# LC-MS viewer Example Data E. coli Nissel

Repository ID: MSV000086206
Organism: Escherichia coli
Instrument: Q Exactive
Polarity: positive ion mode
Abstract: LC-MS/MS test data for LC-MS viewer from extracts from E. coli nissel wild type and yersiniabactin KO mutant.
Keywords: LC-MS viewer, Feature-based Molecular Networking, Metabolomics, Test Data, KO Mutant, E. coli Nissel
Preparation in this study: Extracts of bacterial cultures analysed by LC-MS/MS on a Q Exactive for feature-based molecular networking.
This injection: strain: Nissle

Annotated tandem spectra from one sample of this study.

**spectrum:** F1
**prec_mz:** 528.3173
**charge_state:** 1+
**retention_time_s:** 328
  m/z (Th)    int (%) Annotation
   86.0966         36  C5H12N+
   98.0599          4  C5H8NO+
  125.0709         21 C6H9N2O+
  130.0651         12   C9H8N+
  132.0806         11  C9H10N+
  141.1024          8 C7H13N2O+
  144.0808         15 C10H10N+
  159.0918        100 C10H11N2+
  170.0600         10 C11H8NO+
  183.1492         78 C10H19N2O+
  187.0867          4 C11H11N2O+
  211.1441         50 C11H19N2O2+
  256.1442         25 C15H18N3O+
  272.1765          5 C16H22N3O+
  284.1395         37 C16H18N3O2+
  284.1968          5 C14H26N3O3+
  300.1705          9 C17H22N3O2+
  301.1548         84 C17H21N2O3+
  318.1813         52 C17H24N3O3+
  397.2234         25 C22H29N4O3+
  415.2336         29 C22H31N4O4+
  528.3179         47 C28H42N5O5+ precursor
Annotation: Likely formula C28H41N5O5 ([M+H]+, ion C28H42N5O5+). Estimated probability 0.98.

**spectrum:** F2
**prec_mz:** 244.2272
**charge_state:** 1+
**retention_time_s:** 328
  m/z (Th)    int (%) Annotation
   81.0701          1    C6H9+
   83.0856          1
   85.1013         13   C6H13+
   95.0855          3   C7H11+
  100.0755          1
  109.1012          1   C8H13+
  113.0961         19  C7H13O+
  183.1743         11 C12H23O+ (loss of C2H7NO)
  226.2166          9 C14H28NO+ (loss of H2O)
  244.2272        100 C14H30NO2+ precursor
Annotation: Likely formula C14H29NO2 ([M+H]+, ion C14H30NO2+). Estimated probability 0.92.
Chance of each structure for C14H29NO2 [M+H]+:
  12% CCCCCCC(=O)CCCCCNCCO (in silico)
  88% none of these

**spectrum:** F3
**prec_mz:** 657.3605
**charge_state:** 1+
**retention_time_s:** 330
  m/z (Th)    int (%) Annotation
   86.0966         26  C5H12N+
  120.0803          5  C8H10N+
  130.0654         10   C9H8N+
  131.1635          3
  132.0811          3
  157.0608         17 C6H9N2O3+
  159.0920          4 C10H11N2+
  166.1817          3
  187.0870          5 C11H11N2O+
  229.1549        100 C11H21N2O3+
  229.1771          6 C9H21N6O+
  270.1234          8 C15H16N3O2+
  280.1076          7 C16H14N3O2+
  288.1346         18 C15H18N3O3+
  298.1186         13 C16H16N3O3+
  302.7509          3
  316.1294         19 C16H18N3O4+
  342.2406          9
  550.3951          4
Annotation: Likely formula C33H48N6O8 ([M+H]+, ion C33H49N6O8+). Class: Polypeptides. Estimated probability 0.99.

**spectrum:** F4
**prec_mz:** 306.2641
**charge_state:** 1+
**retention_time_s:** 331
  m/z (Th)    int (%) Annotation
   83.0857          3   C6H11+
   85.1012          1
   86.0602          1  C4H8NO+
   88.0758          2 C4H10NO+
   95.0855          1
   97.0649          1
   97.1013          4   C7H13+
   99.0442          1
  104.0704          1
  111.0804          1
  111.1171          1   C8H15+
  113.0597          1  C6H9O2+
  113.0959          1
  118.0863          2 C5H12NO2+
  122.0812         18 C4H12NO3+
  240.2323          1
  258.2431         22 C15H32NO2+ (loss of CH4O2)
  270.2415          1
  288.2532          3 C16H34NO3+ (loss of H2O)
  306.2642        100 C16H36NO4+ precursor
Annotation: Likely formula C16H35NO4 ([M+H]+, ion C16H36NO4+). Estimated probability 0.74.
Chance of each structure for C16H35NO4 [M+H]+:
  29% 2-hydroxy-N,N-bis(2-hydroxyethyl)dodecan-1-amine oxide, CCCCCCCCCCC(O)C[N+]([O-])(CCO)CCO
  6% [O-][N+](CCO)(CCO)CCCCCCCCCCCCO (in silico)
  65% none of these

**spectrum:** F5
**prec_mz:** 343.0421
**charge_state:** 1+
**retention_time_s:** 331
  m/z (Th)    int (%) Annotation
  116.9826          1
  120.0444          4
  159.9888          2
  176.0165          6 C9H6NOS+
  178.0322          5 C9H8NOS+
  194.0271          3
  203.0271          2
  205.9942          7 C6H8NO3S2+
  219.9888          7 C10H6NOS2+
  222.0222        100 C10H8NO3S+
  261.0153         12 C12H9N2OS2+ (loss of CH6O4)
  279.0258         14 C12H11N2O2S2+ (loss of CH2O2 + H2O)
  307.0207         26 C13H11N2O3S2+ (loss of 2 H2O)
  325.0313         23 C13H13N2O4S2+ (loss of H2O)
  343.0420          1 C13H15N2O5S2+ precursor
Annotation: Likely formula C13H14N2O5S2 ([M+H]+, ion C13H15N2O5S2+). Class: Carboxylic acids and derivatives. Estimated probability 0.99.

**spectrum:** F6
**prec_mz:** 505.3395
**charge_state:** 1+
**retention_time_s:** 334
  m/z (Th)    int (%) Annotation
   86.0965        100  C5H12N+
  120.0809         62  C8H10N+
  199.1808         20 C11H23N2O+
  227.1754         12 C12H23N2O2+
  233.1651         44 C14H21N2O+
  245.1862         19 C12H25N2O3+
  261.1600         36 C15H21N2O2+
  279.1703         12 C15H23N2O3+
  374.2450          5 C21H32N3O3+
  387.1337          3
Annotation: Likely formula C27H44N4O5 ([M+H]+, ion C27H45N4O5+). Class: Polypeptides. Estimated probability 0.98.

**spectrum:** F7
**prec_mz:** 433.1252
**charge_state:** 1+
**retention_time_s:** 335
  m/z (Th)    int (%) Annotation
  107.0489          2
  121.0285         33  C7H5O2+
  134.0601          6  C8H8NO+
  157.0608          3
  162.0551         15 C9H8NO2+
  180.0656         16 C9H10NO3+
  208.0606        100 C10H10NO4+
  226.0708          1
  277.0819          2
Annotation: Likely formula C20H20N2O9 ([M+H]+, ion C20H21N2O9+). Estimated probability 0.97.
Chance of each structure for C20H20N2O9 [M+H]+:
  20% O=C(NC(COC(=O)C(CO)NC(=O)c1ccccc1O)C(=O)O)c1ccccc1O (in silico)
  80% none of these

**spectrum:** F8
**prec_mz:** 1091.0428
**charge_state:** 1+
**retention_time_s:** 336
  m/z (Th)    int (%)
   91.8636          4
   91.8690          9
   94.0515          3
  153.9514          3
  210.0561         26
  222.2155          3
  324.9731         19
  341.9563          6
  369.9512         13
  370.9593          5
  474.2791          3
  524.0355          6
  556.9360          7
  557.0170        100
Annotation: Unassigned.
